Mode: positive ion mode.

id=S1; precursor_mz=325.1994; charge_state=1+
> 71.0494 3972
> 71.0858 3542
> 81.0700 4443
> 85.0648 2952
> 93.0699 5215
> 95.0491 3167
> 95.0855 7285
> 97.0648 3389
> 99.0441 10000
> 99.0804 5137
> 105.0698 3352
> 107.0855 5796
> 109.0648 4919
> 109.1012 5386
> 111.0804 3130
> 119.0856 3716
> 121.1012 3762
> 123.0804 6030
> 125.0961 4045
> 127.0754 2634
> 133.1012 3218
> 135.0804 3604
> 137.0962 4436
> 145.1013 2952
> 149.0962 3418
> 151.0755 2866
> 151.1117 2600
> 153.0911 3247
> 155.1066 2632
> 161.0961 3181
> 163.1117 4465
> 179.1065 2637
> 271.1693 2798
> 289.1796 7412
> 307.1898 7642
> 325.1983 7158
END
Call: Unassigned. RT 3.2 min.

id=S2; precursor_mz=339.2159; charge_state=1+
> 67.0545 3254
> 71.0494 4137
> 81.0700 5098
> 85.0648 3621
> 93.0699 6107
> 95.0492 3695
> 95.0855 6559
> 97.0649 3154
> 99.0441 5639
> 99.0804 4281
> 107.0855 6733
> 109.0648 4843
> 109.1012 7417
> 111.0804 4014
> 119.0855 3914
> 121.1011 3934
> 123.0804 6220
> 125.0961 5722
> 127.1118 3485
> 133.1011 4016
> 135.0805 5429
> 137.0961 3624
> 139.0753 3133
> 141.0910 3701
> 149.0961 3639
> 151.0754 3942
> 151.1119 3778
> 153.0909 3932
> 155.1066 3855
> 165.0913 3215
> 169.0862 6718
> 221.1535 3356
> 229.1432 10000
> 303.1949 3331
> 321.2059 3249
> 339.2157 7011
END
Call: Ion formula C19H31O5+; adduct and structure open. RT 3.1 min.
Assigned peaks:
339.2157: C19H31O5+ (precursor)
321.2059: C19H29O4+ (H2O lost)
303.1949: C19H27O3+ (2 H2O lost)
229.1432: C12H21O4+ (C7H10O lost)
221.1535: C14H21O2+ (C5H10O3 lost)
169.0862: C9H13O3+ (C10H18O2 lost)
165.0913: C10H13O2+ (C9H18O3 lost)
155.1066: C9H15O2+ (C10H16O3 lost)
153.0909: C9H13O2+ (C10H18O3 lost)
151.1119: C10H15O+ (C9H16O4 lost)
151.0754: C9H11O2+ (C10H20O3 lost)
141.0910: C8H13O2+ (C11H18O3 lost)
139.0753: C8H11O2+
137.0961: C9H13O+
127.1118: C8H15O+
119.0855: C9H11+
111.0804: C7H11O+
109.1012: C8H13+
109.0648: C7H9O+
107.0855: C8H11+
99.0804: C6H11O+
99.0441: C5H7O2+
97.0649: C6H9O+
95.0855: C7H11+
95.0492: C6H7O+
93.0699: C7H9+
85.0648: C5H9O+
81.0700: C6H9+
71.0494: C4H7O+
67.0545: C5H7+

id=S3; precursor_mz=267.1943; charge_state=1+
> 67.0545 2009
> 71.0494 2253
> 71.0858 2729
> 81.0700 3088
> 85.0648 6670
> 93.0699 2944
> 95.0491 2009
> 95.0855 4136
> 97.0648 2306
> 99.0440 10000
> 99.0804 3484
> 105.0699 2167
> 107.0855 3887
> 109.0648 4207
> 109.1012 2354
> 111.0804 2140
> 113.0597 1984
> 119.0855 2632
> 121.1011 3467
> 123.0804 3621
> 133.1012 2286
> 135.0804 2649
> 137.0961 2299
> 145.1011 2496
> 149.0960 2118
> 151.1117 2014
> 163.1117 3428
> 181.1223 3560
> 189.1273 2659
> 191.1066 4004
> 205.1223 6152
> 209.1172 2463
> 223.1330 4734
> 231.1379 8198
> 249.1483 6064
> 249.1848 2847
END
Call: Ion formula C16H27O3+; adduct and structure open. RT 3.2 min.
Assigned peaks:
249.1848: C16H25O2+ (H2O lost)
223.1330: C13H19O3+ (C3H8 lost)
209.1172: C12H17O3+ (C4H10 lost)
205.1223: C13H17O2+ (C3H10O lost)
189.1273: C13H17O+ (C3H10O2 lost)
181.1223: C11H17O2+ (C5H10O lost)
163.1117: C11H15O+ (C5H12O2 lost)
151.1117: C10H15O+ (C6H12O2 lost)
145.1011: C11H13+ (C5H14O3 lost)
137.0961: C9H13O+ (C7H14O2 lost)
119.0855: C9H11+ (C7H16O3 lost)
113.0597: C6H9O2+ (C10H18O lost)
111.0804: C7H11O+ (C9H16O2 lost)
109.1012: C8H13+ (C8H14O3 lost)
109.0648: C7H9O+ (C9H18O2 lost)
107.0855: C8H11+ (C8H16O3 lost)
105.0699: C8H9+ (C8H18O3 lost)
99.0804: C6H11O+ (C10H16O2 lost)
99.0440: C5H7O2+ (C11H20O lost)
97.0648: C6H9O+ (C10H18O2 lost)
95.0855: C7H11+ (C9H16O3 lost)
95.0491: C6H7O+ (C10H20O2 lost)
93.0699: C7H9+ (C9H18O3 lost)
85.0648: C5H9O+ (C11H18O2 lost)
81.0700: C6H9+ (C10H18O3 lost)
71.0858: C5H11+ (C11H16O3 lost)
71.0494: C4H7O+ (C12H20O2 lost)
67.0545: C5H7+

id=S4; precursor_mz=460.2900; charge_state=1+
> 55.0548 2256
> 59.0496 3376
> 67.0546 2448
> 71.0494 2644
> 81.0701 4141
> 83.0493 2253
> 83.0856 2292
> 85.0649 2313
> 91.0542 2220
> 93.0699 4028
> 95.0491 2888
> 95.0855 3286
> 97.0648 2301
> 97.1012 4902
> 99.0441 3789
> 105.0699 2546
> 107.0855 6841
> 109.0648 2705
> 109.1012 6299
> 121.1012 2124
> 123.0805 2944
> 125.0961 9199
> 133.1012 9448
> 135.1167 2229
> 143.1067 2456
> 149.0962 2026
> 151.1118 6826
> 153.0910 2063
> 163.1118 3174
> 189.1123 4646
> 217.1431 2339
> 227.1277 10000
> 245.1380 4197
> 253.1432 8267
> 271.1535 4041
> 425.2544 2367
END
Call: C23H42NO8+; most likely C23H38O8 as [M+NH4]+. No structure assigned. RT 3.2 min.
Assigned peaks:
425.2544: C23H37O7+ (H2O + NH3 lost)
271.1535: C14H23O5+ (C9H19NO3 lost)
253.1432: C14H21O4+
245.1380: C12H21O5+
227.1277: C12H19O4+
217.1431: C11H21O4+
189.1123: C9H17O4+
163.1118: C11H15O+
153.0910: C9H13O2+
151.1118: C10H15O+
143.1067: C8H15O2+
135.1167: C10H15+
109.1012: C8H13+
109.0648: C7H9O+
107.0855: C8H11+
105.0699: C8H9+
99.0441: C5H7O2+
97.1012: C7H13+
97.0648: C6H9O+
95.0855: C7H11+
95.0491: C6H7O+
93.0699: C7H9+
91.0542: C7H7+
85.0649: C5H9O+
83.0856: C6H11+
83.0493: C5H7O+
81.0701: C6H9+
71.0494: C4H7O+
67.0546: C5H7+
59.0496: C3H7O+
55.0548: C4H7+

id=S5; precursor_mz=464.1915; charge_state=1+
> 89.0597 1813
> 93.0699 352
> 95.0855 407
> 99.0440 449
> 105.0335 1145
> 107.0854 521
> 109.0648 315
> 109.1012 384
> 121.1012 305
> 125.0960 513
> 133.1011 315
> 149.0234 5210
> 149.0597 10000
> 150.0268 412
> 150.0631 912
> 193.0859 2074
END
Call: C23H30NO9+; most likely C23H26O9 as [M+NH4]+. No structure assigned. Class: Benzene and substituted derivatives. RT 3.2 min.
Assigned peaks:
193.0859: C11H13O3+
149.0597: C9H9O2+
149.0234: C8H5O3+
107.0854: C8H11+
105.0335: C7H5O+
99.0440: C5H7O2+
95.0855: C7H11+
89.0597: C4H9O2+
Candidates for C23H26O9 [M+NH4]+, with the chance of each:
O=C(OCCOCCOC(=O)c1ccccc1C(=O)OCCOCCO)c1ccccc1 (in silico) 0.23
none of these 0.77

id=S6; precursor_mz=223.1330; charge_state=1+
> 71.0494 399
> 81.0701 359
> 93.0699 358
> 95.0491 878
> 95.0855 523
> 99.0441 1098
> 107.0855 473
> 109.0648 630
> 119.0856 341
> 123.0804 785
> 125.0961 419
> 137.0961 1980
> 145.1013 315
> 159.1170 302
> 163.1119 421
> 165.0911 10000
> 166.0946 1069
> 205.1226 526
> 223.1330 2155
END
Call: Ion formula C13H19O3+; adduct and structure open. RT 3.1 min.
Assigned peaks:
223.1330: C13H19O3+ (precursor)
205.1226: C13H17O2+ (H2O lost)
165.0911: C10H13O2+ (C3H6O lost)
163.1119: C11H15O+ (C2H4O2 lost)
137.0961: C9H13O+ (C4H6O2 lost)
109.0648: C7H9O+ (C6H10O2 lost)
107.0855: C8H11+ (C5H8O3 lost)
99.0441: C5H7O2+ (C8H12O lost)
95.0855: C7H11+ (C6H8O3 lost)
95.0491: C6H7O+ (C7H12O2 lost)

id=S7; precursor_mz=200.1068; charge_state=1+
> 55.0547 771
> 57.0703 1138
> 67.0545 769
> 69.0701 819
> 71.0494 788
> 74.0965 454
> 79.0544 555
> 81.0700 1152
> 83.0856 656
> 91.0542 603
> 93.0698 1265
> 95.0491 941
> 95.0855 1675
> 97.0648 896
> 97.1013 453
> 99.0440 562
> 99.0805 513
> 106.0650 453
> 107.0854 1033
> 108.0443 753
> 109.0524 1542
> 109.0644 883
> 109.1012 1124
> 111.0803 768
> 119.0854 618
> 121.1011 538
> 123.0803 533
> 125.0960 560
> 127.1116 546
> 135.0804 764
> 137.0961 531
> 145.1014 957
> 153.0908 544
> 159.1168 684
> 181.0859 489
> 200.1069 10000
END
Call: Ion formula C13H14NO+; adduct and structure open. RT 3.3 min.
Assigned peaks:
200.1069: C13H14NO+ (precursor)
145.1014: C11H13+ (C2HNO lost)
119.0854: C9H11+ (C4H3NO lost)
111.0803: C7H11O+ (C6H3N lost)
109.0644: C7H9O+ (C6H5N lost)
109.0524: C6H7NO+•
108.0443: C6H6NO+ (C7H8 lost)
107.0854: C8H11+ (C5H3NO lost)
106.0650: C7H8N+ (C6H6O lost)
97.0648: C6H9O+ (C7H5N lost)
95.0855: C7H11+ (C6H3NO lost)
95.0491: C6H7O+ (C7H7N lost)
93.0698: C7H9+ (C6H5NO lost)
91.0542: C7H7+ (C6H7NO lost)
81.0700: C6H9+ (C7H5NO lost)
79.0544: C6H7+ (C7H7NO lost)
71.0494: C4H7O+ (C9H7N lost)
69.0701: C5H9+ (C8H5NO lost)
67.0545: C5H7+ (C8H7NO lost)
57.0703: C4H9+ (C9H5NO lost)
55.0547: C4H7+ (C9H7NO lost)

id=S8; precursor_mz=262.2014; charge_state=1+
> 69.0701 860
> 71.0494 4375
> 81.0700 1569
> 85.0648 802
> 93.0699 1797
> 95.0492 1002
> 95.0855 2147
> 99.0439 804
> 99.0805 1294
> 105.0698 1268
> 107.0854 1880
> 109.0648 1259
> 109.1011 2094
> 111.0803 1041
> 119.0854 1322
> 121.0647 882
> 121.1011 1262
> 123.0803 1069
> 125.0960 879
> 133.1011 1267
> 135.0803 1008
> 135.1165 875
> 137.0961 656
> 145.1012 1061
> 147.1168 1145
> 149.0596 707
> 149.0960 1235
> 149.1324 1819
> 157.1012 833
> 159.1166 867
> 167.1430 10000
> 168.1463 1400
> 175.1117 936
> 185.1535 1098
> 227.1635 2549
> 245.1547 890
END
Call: C13H28NO4+; most likely C13H24O4 as [M+NH4]+. No structure assigned. RT 3.0 min.
Assigned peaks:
227.1635: C13H23O3+ (H2O + NH3 lost)
185.1535: C11H21O2+ (C2H7NO2 lost)
167.1430: C11H19O+ (C2H9NO3 lost)
159.1166: C12H15+ (CH13NO4 lost)
149.1324: C11H17+ (C2H11NO4 lost)
147.1168: C11H15+ (C2H13NO4 lost)
145.1012: C11H13+ (C2H15NO4 lost)
137.0961: C9H13O+ (C4H15NO3 lost)
135.1165: C10H15+ (C3H13NO4 lost)
121.0647: C8H9O+ (C5H19NO3 lost)
119.0854: C9H11+ (C4H17NO4 lost)
111.0803: C7H11O+ (C6H17NO3 lost)
109.1011: C8H13+ (C5H15NO4 lost)
109.0648: C7H9O+ (C6H19NO3 lost)
107.0854: C8H11+ (C5H17NO4 lost)
105.0698: C8H9+ (C5H19NO4 lost)
99.0805: C6H11O+ (C7H17NO3 lost)
99.0439: C5H7O2+ (C8H21NO2 lost)
95.0855: C7H11+ (C6H17NO4 lost)
95.0492: C6H7O+ (C7H21NO3 lost)
93.0699: C7H9+ (C6H19NO4 lost)
85.0648: C5H9O+ (C8H19NO3 lost)
81.0700: C6H9+ (C7H19NO4 lost)
71.0494: C4H7O+ (C9H21NO3 lost)
69.0701: C5H9+ (C8H19NO4 lost)

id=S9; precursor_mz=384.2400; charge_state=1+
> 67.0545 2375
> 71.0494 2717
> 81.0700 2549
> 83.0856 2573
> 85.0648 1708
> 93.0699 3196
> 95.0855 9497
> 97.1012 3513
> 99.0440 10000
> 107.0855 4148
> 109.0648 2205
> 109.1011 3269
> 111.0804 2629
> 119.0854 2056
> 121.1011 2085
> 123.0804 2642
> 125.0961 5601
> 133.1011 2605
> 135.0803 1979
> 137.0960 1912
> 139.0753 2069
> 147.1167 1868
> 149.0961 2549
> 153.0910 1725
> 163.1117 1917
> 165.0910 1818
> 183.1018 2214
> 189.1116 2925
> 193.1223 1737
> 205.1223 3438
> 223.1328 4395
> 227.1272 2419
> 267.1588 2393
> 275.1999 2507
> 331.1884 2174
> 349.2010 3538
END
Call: C20H34NO6+; most likely C20H30O6 as [M+NH4]+. No structure assigned. RT 3.1 min.
Assigned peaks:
349.2010: C20H29O5+ (H2O + NH3 lost)
275.1999: C18H27O2+ (C2H7NO4 lost)
267.1588: C15H23O4+ (C5H11NO2 lost)
227.1272: C12H19O4+ (C8H15NO2 lost)
223.1328: C13H19O3+ (C7H15NO3 lost)
205.1223: C13H17O2+ (C7H17NO4 lost)
193.1223: C12H17O2+ (C8H17NO4 lost)
189.1116: C9H17O4+ (C11H17NO2 lost)
183.1018: C10H15O3+
165.0910: C10H13O2+
163.1117: C11H15O+
153.0910: C9H13O2+
147.1167: C11H15+
139.0753: C8H11O2+
137.0960: C9H13O+
119.0854: C9H11+
111.0804: C7H11O+
109.1011: C8H13+
109.0648: C7H9O+
107.0855: C8H11+
99.0440: C5H7O2+
97.1012: C7H13+
95.0855: C7H11+
93.0699: C7H9+
85.0648: C5H9O+
83.0856: C6H11+
81.0700: C6H9+
71.0494: C4H7O+
67.0545: C5H7+

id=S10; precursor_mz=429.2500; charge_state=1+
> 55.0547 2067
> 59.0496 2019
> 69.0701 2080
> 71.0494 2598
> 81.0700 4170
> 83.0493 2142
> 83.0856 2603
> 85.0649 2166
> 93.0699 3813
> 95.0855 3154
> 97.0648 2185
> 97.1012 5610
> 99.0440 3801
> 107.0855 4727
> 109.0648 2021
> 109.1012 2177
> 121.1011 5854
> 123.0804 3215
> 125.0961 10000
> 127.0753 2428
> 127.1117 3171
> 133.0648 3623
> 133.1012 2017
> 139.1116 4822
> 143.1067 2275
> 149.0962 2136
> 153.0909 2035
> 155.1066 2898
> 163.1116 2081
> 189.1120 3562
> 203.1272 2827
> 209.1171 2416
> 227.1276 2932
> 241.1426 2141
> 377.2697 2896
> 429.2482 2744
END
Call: Ion formula C22H37O8+; adduct and structure open. RT 3.2 min.
Assigned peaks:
429.2482: C22H37O8+ (precursor)
241.1426: C13H21O4+ (C9H16O4 lost)
227.1276: C12H19O4+
209.1171: C12H17O3+
203.1272: C10H19O4+
189.1120: C9H17O4+
163.1116: C11H15O+
155.1066: C9H15O2+
153.0909: C9H13O2+
143.1067: C8H15O2+
139.1116: C9H15O+
133.0648: C9H9O+
127.1117: C8H15O+
127.0753: C7H11O2+
109.1012: C8H13+
109.0648: C7H9O+
107.0855: C8H11+
99.0440: C5H7O2+
97.1012: C7H13+
97.0648: C6H9O+
95.0855: C7H11+
93.0699: C7H9+
85.0649: C5H9O+
83.0856: C6H11+
83.0493: C5H7O+
81.0700: C6H9+
71.0494: C4H7O+
69.0701: C5H9+
59.0496: C3H7O+
55.0547: C4H7+

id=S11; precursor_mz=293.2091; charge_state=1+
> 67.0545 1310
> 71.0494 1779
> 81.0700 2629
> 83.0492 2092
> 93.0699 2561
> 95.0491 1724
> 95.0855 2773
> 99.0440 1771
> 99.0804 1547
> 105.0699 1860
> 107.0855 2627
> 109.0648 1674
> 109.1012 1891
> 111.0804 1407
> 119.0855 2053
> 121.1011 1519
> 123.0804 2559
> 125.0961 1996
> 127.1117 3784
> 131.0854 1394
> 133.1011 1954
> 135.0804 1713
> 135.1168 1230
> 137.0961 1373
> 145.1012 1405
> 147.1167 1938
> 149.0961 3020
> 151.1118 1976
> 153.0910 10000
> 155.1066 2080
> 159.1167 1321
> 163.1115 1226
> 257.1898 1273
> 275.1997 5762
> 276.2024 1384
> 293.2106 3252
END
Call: Ion formula C18H29O3+; adduct and structure open. RT 3.3 min.
Assigned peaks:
293.2106: C18H29O3+ (precursor)
275.1997: C18H27O2+ (H2O lost)
257.1898: C18H25O+ (2 H2O lost)
163.1115: C11H15O+ (C7H14O2 lost)
159.1167: C12H15+ (C6H14O3 lost)
155.1066: C9H15O2+ (C9H14O lost)
153.0910: C9H13O2+ (C9H16O lost)
151.1118: C10H15O+ (C8H14O2 lost)
147.1167: C11H15+ (C7H14O3 lost)
145.1012: C11H13+ (C7H16O3 lost)
137.0961: C9H13O+ (C9H16O2 lost)
135.1168: C10H15+ (C8H14O3 lost)
131.0854: C10H11+ (C8H18O3 lost)
127.1117: C8H15O+ (C10H14O2 lost)
119.0855: C9H11+ (C9H18O3 lost)
111.0804: C7H11O+ (C11H18O2 lost)
109.1012: C8H13+ (C10H16O3 lost)
109.0648: C7H9O+ (C11H20O2 lost)
107.0855: C8H11+ (C10H18O3 lost)
105.0699: C8H9+ (C10H20O3 lost)
99.0804: C6H11O+ (C12H18O2 lost)
99.0440: C5H7O2+ (C13H22O lost)
95.0855: C7H11+ (C11H18O3 lost)
95.0491: C6H7O+ (C12H22O2 lost)
93.0699: C7H9+
83.0492: C5H7O+
81.0700: C6H9+
71.0494: C4H7O+
67.0545: C5H7+

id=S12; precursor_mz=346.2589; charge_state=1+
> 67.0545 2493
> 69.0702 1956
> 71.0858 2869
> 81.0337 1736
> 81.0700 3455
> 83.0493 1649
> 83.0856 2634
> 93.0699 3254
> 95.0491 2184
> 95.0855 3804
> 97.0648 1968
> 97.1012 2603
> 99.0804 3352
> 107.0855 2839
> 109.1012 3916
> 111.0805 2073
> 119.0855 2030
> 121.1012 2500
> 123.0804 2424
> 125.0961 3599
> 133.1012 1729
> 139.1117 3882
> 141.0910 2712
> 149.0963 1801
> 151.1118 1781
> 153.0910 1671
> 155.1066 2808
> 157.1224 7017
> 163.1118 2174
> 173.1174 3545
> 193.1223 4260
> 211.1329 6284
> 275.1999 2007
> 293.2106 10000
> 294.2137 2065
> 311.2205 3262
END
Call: C18H36NO5+; most likely C18H32O5 as [M+NH4]+. No structure assigned. RT 3.1 min.
Assigned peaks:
311.2205: C18H31O4+ (H2O + NH3 lost)
293.2106: C18H29O3+ (2 H2O + NH3 lost)
275.1999: C18H27O2+ (H9NO3 lost)
173.1174: C9H17O3+ (C9H19NO2 lost)
163.1118: C11H15O+ (C7H21NO4 lost)
157.1224: C9H17O2+ (C9H19NO3 lost)
155.1066: C9H15O2+ (C9H21NO3 lost)
153.0910: C9H13O2+ (C9H23NO3 lost)
151.1118: C10H15O+ (C8H21NO4 lost)
141.0910: C8H13O2+
139.1117: C9H15O+
119.0855: C9H11+
111.0805: C7H11O+
109.1012: C8H13+
107.0855: C8H11+
99.0804: C6H11O+
97.1012: C7H13+
97.0648: C6H9O+
95.0855: C7H11+
95.0491: C6H7O+
93.0699: C7H9+
83.0856: C6H11+
83.0493: C5H7O+
81.0700: C6H9+
81.0337: C5H5O+
71.0858: C5H11+
69.0702: C5H9+
67.0545: C5H7+

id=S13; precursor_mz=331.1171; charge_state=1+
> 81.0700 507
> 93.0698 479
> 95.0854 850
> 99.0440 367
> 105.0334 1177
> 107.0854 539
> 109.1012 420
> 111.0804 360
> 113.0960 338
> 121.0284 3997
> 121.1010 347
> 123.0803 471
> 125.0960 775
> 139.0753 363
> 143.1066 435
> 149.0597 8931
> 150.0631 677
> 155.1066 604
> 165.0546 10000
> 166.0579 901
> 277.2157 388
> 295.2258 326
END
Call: C18H19O6+; most likely C18H18O6 as [M+H]+. No structure assigned. Class: Benzene and substituted derivatives. RT 3.2 min.
Assigned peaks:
165.0546: C9H9O3+ (C9H10O3 lost)
149.0597: C9H9O2+ (C9H10O4 lost)
121.0284: C7H5O2+
109.1012: C8H13+
107.0854: C8H11+
105.0334: C7H5O+
95.0854: C7H11+
93.0698: C7H9+
81.0700: C6H9+
Candidates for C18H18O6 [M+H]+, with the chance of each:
O=C(OCCOCCOC(=O)c1ccc(O)cc1)c1ccccc1 (in silico) 0.15
O=C(OCCOCCOC(=O)c1ccccc1O)c1ccccc1 (in silico) 0.03
none of these 0.82

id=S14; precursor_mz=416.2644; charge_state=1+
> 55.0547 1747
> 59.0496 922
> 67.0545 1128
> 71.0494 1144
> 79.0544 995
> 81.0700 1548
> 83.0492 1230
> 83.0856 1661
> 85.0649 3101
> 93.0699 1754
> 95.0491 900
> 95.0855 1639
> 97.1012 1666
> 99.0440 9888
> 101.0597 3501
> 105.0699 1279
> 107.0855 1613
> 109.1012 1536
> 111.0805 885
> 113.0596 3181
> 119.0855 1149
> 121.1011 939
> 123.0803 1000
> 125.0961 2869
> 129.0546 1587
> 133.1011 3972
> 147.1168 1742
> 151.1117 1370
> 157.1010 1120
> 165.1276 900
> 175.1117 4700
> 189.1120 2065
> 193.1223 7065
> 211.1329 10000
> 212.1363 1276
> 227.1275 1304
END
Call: C21H38NO7+; most likely C21H34O7 as [M+NH4]+. No structure assigned. RT 3.2 min.
Assigned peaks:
227.1275: C12H19O4+ (C9H19NO3 lost)
211.1329: C12H19O3+
193.1223: C12H17O2+
189.1120: C9H17O4+
175.1117: C12H15O+
165.1276: C11H17O+
157.1010: C12H13+
151.1117: C10H15O+
147.1168: C11H15+
129.0546: C6H9O3+
119.0855: C9H11+
113.0596: C6H9O2+
111.0805: C7H11O+
109.1012: C8H13+
107.0855: C8H11+
105.0699: C8H9+
101.0597: C5H9O2+
99.0440: C5H7O2+
97.1012: C7H13+
95.0855: C7H11+
95.0491: C6H7O+
93.0699: C7H9+
85.0649: C5H9O+
83.0856: C6H11+
83.0492: C5H7O+
81.0700: C6H9+
79.0544: C6H7+
71.0494: C4H7O+
67.0545: C5H7+
59.0496: C3H7O+
55.0547: C4H7+

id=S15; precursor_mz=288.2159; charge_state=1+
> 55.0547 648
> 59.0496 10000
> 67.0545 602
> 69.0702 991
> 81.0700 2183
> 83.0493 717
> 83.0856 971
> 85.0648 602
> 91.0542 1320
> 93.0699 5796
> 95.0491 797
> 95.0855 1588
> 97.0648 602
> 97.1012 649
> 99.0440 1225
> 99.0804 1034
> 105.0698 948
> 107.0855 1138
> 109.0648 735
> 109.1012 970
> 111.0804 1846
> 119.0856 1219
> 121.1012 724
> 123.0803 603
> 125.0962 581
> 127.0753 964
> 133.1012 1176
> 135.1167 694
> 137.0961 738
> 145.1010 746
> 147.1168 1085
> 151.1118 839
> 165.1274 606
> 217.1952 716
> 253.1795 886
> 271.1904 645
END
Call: C15H30NO4+; most likely C15H26O4 as [M+NH4]+. No structure assigned. RT 3.2 min.
Assigned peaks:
271.1904: C15H27O4+ (NH3 lost)
253.1795: C15H25O3+ (H2O + NH3 lost)
151.1118: C10H15O+ (C5H15NO3 lost)
147.1168: C11H15+ (C4H15NO4 lost)
145.1010: C11H13+ (C4H17NO4 lost)
137.0961: C9H13O+ (C6H17NO3 lost)
135.1167: C10H15+ (C5H15NO4 lost)
127.0753: C7H11O2+ (C8H19NO2 lost)
119.0856: C9H11+ (C6H19NO4 lost)
111.0804: C7H11O+ (C8H19NO3 lost)
109.1012: C8H13+ (C7H17NO4 lost)
109.0648: C7H9O+ (C8H21NO3 lost)
107.0855: C8H11+ (C7H19NO4 lost)
105.0698: C8H9+ (C7H21NO4 lost)
99.0804: C6H11O+ (C9H19NO3 lost)
99.0440: C5H7O2+ (C10H23NO2 lost)
97.1012: C7H13+ (C8H17NO4 lost)
97.0648: C6H9O+ (C9H21NO3 lost)
95.0855: C7H11+ (C8H19NO4 lost)
95.0491: C6H7O+ (C9H23NO3 lost)
93.0699: C7H9+ (C8H21NO4 lost)
91.0542: C7H7+ (C8H23NO4 lost)
85.0648: C5H9O+
83.0856: C6H11+
83.0493: C5H7O+
81.0700: C6H9+
69.0702: C5H9+
67.0545: C5H7+
59.0496: C3H7O+
55.0547: C4H7+

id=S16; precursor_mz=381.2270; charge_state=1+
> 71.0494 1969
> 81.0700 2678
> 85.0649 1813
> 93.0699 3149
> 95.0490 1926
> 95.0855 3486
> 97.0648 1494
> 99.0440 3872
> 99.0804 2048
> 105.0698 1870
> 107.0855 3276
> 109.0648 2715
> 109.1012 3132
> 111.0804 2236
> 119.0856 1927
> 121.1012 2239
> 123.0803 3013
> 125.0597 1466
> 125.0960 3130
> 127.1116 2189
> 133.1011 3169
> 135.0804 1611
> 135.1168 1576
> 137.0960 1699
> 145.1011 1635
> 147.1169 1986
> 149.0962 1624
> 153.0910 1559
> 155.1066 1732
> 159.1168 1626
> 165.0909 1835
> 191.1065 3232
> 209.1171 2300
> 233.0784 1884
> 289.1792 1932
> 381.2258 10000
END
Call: Best ion formula, uncertain: C21H33O6+. RT 3.2 min.
Assigned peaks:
381.2258: C21H33O6+ (precursor)
289.1792: C18H25O3+ (C3H8O3 lost)
209.1171: C12H17O3+ (C9H16O3 lost)
191.1065: C12H15O2+ (C9H18O4 lost)
165.0909: C10H13O2+
159.1168: C12H15+
155.1066: C9H15O2+
153.0910: C9H13O2+
147.1169: C11H15+
145.1011: C11H13+
137.0960: C9H13O+
135.1168: C10H15+
127.1116: C8H15O+
125.0597: C7H9O2+
119.0856: C9H11+
111.0804: C7H11O+
109.1012: C8H13+
109.0648: C7H9O+
107.0855: C8H11+
105.0698: C8H9+
99.0804: C6H11O+
99.0440: C5H7O2+
97.0648: C6H9O+
95.0855: C7H11+
95.0490: C6H7O+
93.0699: C7H9+
85.0649: C5H9O+
81.0700: C6H9+
71.0494: C4H7O+

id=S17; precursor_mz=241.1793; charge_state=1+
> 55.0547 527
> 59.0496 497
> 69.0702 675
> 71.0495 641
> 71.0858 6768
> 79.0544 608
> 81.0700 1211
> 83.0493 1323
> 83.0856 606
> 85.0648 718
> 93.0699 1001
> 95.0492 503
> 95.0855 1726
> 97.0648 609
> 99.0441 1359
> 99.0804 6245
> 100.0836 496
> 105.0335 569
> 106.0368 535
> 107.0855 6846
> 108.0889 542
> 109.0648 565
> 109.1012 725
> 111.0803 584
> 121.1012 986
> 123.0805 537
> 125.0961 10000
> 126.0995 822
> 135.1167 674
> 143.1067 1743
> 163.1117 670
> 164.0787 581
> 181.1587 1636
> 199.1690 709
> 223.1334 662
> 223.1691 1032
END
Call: C14H25O3+; most likely C14H24O3 as [M+H]+. No structure assigned. RT 3.2 min.
Assigned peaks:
223.1691: C14H23O2+ (H2O lost)
199.1690: C12H23O2+ (C2H2O lost)
181.1587: C12H21O+ (C2H4O2 lost)
163.1117: C11H15O+ (C3H10O2 lost)
143.1067: C8H15O2+ (C6H10O lost)
135.1167: C10H15+ (C4H10O3 lost)
111.0803: C7H11O+ (C7H14O2 lost)
109.1012: C8H13+ (C6H12O3 lost)
109.0648: C7H9O+ (C7H16O2 lost)
107.0855: C8H11+ (C6H14O3 lost)
105.0335: C7H5O+ (C7H20O2 lost)
99.0804: C6H11O+ (C8H14O2 lost)
99.0441: C5H7O2+ (C9H18O lost)
97.0648: C6H9O+ (C8H16O2 lost)
95.0855: C7H11+ (C7H14O3 lost)
95.0492: C6H7O+ (C8H18O2 lost)
93.0699: C7H9+ (C7H16O3 lost)
85.0648: C5H9O+ (C9H16O2 lost)
83.0856: C6H11+ (C8H14O3 lost)
83.0493: C5H7O+ (C9H18O2 lost)
81.0700: C6H9+ (C8H16O3 lost)
79.0544: C6H7+ (C8H18O3 lost)
71.0858: C5H11+ (C9H14O3 lost)
71.0495: C4H7O+ (C10H18O2 lost)
69.0702: C5H9+ (C9H16O3 lost)
59.0496: C3H7O+ (C11H18O2 lost)
55.0547: C4H7+ (C10H18O3 lost)

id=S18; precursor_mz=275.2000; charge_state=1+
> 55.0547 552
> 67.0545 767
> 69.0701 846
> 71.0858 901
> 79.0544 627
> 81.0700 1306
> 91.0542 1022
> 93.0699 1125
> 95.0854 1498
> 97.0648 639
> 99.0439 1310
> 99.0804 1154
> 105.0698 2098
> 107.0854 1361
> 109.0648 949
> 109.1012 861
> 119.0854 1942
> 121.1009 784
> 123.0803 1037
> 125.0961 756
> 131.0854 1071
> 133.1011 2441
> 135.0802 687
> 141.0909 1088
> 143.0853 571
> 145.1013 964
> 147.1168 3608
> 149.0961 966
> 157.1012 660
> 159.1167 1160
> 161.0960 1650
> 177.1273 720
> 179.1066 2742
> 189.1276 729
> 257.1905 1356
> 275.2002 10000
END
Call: Ion formula C18H27O2+; adduct and structure open. Class: Fatty Acyls. RT 3.2 min.
Assigned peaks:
275.2002: C18H27O2+ (precursor)
257.1905: C18H25O+ (H2O lost)
189.1276: C13H17O+ (C5H10O lost)
179.1066: C11H15O2+ (C7H12 lost)
177.1273: C12H17O+ (C6H10O lost)
161.0960: C11H13O+ (C7H14O lost)
159.1167: C12H15+ (C6H12O2 lost)
157.1012: C12H13+ (C6H14O2 lost)
147.1168: C11H15+ (C7H12O2 lost)
145.1013: C11H13+ (C7H14O2 lost)
143.0853: C11H11+ (C7H16O2 lost)
141.0909: C8H13O2+ (C10H14 lost)
131.0854: C10H11+ (C8H16O2 lost)
119.0854: C9H11+ (C9H16O2 lost)
109.1012: C8H13+ (C10H14O2 lost)
109.0648: C7H9O+ (C11H18O lost)
107.0854: C8H11+ (C10H16O2 lost)
105.0698: C8H9+ (C10H18O2 lost)
99.0804: C6H11O+ (C12H16O lost)
99.0439: C5H7O2+ (C13H20 lost)
97.0648: C6H9O+ (C12H18O lost)
95.0854: C7H11+ (C11H16O2 lost)
93.0699: C7H9+ (C11H18O2 lost)
91.0542: C7H7+ (C11H20O2 lost)
81.0700: C6H9+ (C12H18O2 lost)
79.0544: C6H7+ (C12H20O2 lost)
71.0858: C5H11+
69.0701: C5H9+
67.0545: C5H7+
55.0547: C4H7+

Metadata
Sample origin: Homo sapiens
MS platform: Q Exactive
Study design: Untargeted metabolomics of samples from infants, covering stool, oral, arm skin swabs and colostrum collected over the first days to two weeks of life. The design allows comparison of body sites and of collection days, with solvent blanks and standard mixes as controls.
Extract: ethanol-water (9:1)
Time: day 7
Method: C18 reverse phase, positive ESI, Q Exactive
Material: oral cavity swab
